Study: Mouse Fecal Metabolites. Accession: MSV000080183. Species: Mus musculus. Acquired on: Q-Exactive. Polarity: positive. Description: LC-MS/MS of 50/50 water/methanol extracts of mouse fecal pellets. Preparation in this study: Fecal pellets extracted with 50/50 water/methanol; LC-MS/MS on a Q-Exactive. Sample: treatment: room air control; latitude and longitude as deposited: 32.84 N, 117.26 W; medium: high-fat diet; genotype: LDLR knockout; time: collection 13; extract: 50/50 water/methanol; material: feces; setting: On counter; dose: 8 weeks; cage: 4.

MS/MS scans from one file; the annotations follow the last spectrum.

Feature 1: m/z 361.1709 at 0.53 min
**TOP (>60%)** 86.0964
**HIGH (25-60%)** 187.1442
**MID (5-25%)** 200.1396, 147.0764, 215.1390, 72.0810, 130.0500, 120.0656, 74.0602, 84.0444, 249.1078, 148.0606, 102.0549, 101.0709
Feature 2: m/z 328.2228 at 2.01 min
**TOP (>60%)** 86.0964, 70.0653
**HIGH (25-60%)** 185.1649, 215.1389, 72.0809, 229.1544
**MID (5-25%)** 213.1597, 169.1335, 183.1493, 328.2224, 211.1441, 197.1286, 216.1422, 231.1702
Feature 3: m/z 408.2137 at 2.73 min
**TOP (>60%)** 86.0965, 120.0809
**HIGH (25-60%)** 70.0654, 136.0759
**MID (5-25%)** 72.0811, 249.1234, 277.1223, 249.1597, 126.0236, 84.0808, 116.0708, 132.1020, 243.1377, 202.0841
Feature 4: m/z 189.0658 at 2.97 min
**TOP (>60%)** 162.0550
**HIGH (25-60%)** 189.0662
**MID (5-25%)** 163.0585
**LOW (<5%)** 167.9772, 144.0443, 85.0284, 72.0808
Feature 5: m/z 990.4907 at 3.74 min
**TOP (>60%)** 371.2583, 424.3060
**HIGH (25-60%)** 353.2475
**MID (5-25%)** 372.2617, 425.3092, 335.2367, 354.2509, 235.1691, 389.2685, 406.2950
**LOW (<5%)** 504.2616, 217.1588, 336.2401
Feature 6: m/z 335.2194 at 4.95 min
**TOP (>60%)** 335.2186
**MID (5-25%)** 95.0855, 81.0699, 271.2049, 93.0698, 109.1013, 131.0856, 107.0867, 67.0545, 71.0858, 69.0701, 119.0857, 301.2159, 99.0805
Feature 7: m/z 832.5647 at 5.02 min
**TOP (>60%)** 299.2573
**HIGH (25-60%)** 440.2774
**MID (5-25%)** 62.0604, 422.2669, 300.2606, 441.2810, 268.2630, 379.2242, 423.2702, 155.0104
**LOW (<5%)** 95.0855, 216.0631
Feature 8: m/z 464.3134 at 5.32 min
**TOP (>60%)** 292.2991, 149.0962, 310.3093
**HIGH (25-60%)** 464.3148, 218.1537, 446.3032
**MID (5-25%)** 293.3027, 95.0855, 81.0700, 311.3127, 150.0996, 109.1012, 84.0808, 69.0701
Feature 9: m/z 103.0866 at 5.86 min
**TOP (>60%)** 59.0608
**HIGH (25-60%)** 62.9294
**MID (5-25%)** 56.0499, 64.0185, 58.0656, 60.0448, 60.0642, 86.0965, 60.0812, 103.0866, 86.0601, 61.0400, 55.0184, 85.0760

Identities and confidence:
1 (361.1709): C14H25N4O7+; most likely C14H24N4O7 as [M+H]+. No structure assigned.
Annotated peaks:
72.0810: C4H10N+
74.0602: C3H8NO+
84.0444: C4H6NO+
86.0964: C5H12N+
101.0709: C4H9N2O+
102.0549: C4H8NO2+
120.0656: C4H10NO3+
130.0500: C5H8NO3+
147.0764: C5H11N2O3+
148.0606: C5H10NO4+
187.1442: C9H19N2O2+
200.1396: C9H18N3O2+
215.1390: C10H19N2O3+
249.1078: C9H17N2O6+
2 (328.2228): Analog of Pro-ile (CCC(C)C(NC(=O)C1CCCN1)C(=O)O); mass difference +99.0684, +C5H9NO. Likely C16H29N3O4, observed as [M+H]+. The scaffold is a hypothesis.
Annotated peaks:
70.0653: C4H8N+
72.0809: C4H10N+
86.0964: C5H12N+
169.1335: C9H17N2O+
183.1493: C10H19N2O+
185.1649: C10H21N2O+
215.1389: C10H19N2O3+
229.1544: C11H21N2O3+ (loss of C5H9NO)
231.1702: C11H23N2O3+ (loss of C5H7NO)
328.2224: C16H30N3O4+ (precursor)
3 (408.2137): C20H30N3O6+; most likely C20H29N3O6 as [M+H]+. No structure assigned.
Annotated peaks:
70.0654: C4H8N+
72.0811: C4H10N+
84.0808: C5H10N+
86.0965: C5H12N+
116.0708: C5H10NO2+
120.0809: C8H10N+
132.1020: C6H14NO2+
136.0759: C8H10NO+
243.1377: C16H19O2+
249.1234: C13H17N2O3+
249.1597: C14H21N2O2+
277.1223: C19H17O2+
4 (189.0658): C10H9N2O2+; most likely C10H8N2O2 as [M+H]+. No structure assigned.
Chance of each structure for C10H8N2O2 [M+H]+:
4-oxo-1H-quinoline-2-carboxamide, NC(=O)c1cc(=O)c2ccccc2[nH]1, p=9%
8-hydroxyquinoline-2-carboxamide, NC(=O)c1ccc2cccc(O)c2n1, p=7%
none of these, p=84%
Annotated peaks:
162.0550: C9H8NO2+ (loss of HCN)
189.0662: C10H9N2O2+ (precursor)
5 (990.4907): The ion is C48H80NO16S2+. Likely class: Steroids and steroid derivatives. Another ion of the same compound would help confirm this.
Annotated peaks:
235.1691: C15H23O2+
335.2367: C24H31O+
353.2475: C24H33O2+
371.2583: C24H35O3+
389.2685: C24H37O4+
406.2950: C24H40NO4+
6 (335.2194): Best formula C18H32O4 as [M+Na]+; not identified further.
Annotated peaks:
67.0545: C5H7+
69.0701: C5H9+
71.0858: C5H11+
81.0699: C6H9+
93.0698: C7H9+
95.0855: C7H11+
99.0805: C6H11O+
109.1013: C8H13+
119.0857: C9H11+
131.0856: C10H11+
271.2049: C17H28NaO+ (loss of CH2O2 + H2O)
335.2186: C18H32NaO4+ (precursor)
7 (832.5647): Unknown.
8 (464.3134): The ion is C25H47KNO4+. Likely class: Fatty Acyls. Another ion of the same compound would help confirm this.
Annotated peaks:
69.0701: C5H9+
81.0700: C6H9+
84.0808: C5H10N+
95.0855: C7H11+
109.1012: C8H13+
149.0962: C10H13O+
218.1537: C14H20NO+
292.2991: C20H38N+
310.3093: C20H40NO+
446.3032: C25H45KNO3+ (loss of H2O)
464.3148: C25H47KNO4+ (precursor)
9 (103.0866): C4H11N2O+; most likely C4H10N2O as [M+H]+. No structure assigned.
Chance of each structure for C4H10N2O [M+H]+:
1,4,5-oxadiazepane, C1COCCNN1, p=5%
2-methyl-1,3,4-oxadiazinane, CC1NNCCO1, p=5%
2,5-dimethyl-1,3,4-oxadiazolidine, CC1NNC(C)O1, p=4%
none of these, p=86%
Annotated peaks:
55.0184: C3H3O+ (loss of CH8N2)
56.0499: C3H6N+ (loss of CH5NO)
58.0656: C3H8N+ (loss of CH3NO)
59.0608: C2H7N2+ (loss of C2H4O)
60.0448: C2H6NO+ (loss of C2H5N)
60.0812: C3H10N+ (loss of HNCO)
85.0760: C4H9N2+ (loss of H2O)
86.0601: C4H8NO+ (loss of NH3)
103.0866: C4H11N2O+ (precursor)
